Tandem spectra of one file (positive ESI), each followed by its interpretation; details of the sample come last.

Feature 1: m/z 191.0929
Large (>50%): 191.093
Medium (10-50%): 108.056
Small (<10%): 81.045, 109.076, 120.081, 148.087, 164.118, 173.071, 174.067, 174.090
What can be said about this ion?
C9H11N4O+; most likely C9H10N4O as [M+H]+. No structure assigned. Observed at 0.5 min.

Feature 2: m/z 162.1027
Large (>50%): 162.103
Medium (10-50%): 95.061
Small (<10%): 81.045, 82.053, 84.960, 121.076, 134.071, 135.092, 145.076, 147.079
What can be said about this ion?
The ion is C9H12N3+. Observed at 0.7 min.

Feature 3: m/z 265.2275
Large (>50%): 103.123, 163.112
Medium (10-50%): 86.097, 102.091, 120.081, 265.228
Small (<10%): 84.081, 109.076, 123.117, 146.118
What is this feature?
The ion is C16H29N2O+. Observed at 2.0 min.

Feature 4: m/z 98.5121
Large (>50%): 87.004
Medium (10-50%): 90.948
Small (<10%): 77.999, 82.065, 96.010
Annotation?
Unassigned. Observed at 1.3 min.

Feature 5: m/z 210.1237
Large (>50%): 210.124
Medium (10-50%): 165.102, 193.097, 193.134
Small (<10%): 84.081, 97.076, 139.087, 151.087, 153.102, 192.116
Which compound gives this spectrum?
The ion is C10H16N3O2+. Observed at 1.0 min.

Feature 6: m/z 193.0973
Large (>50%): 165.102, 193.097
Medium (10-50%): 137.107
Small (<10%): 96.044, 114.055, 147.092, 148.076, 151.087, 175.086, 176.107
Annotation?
The ion is C10H13N2O2+. Observed at 1.0 min.

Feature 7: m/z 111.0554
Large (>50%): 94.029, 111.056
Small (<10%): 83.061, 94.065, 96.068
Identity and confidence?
The ion is C5H7N2O+. Observed at 0.5 min.

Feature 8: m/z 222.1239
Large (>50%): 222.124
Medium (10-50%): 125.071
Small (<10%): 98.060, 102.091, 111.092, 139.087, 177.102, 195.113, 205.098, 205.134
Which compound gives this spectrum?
The ion is C11H16N3O2+. Observed at 1.4 min.

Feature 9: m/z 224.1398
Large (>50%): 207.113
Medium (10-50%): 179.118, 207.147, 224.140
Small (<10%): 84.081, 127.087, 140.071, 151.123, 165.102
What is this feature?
C11H18N3O2+; most likely C11H17N3O2 as [M+H]+. No structure assigned. Observed at 1.6 min.

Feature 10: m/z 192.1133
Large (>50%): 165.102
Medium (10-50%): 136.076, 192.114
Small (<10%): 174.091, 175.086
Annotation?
The ion is C10H14N3O+. Observed at 0.6 min.

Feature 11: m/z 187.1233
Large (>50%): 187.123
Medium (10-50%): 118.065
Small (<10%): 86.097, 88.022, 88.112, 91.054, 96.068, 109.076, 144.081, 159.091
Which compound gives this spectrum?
The ion is C12H15N2+. Observed at 2.1 min.

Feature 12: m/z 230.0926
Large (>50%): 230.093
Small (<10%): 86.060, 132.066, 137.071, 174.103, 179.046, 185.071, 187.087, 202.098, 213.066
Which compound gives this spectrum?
The ion is C12H12N3O2+. Observed at 2.1 min.

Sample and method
Organism or sample type: Homo sapiens
MS platform: Q Exactive
This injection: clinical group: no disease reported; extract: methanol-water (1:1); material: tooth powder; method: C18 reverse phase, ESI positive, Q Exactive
Dataset: phase2 1000 teeth
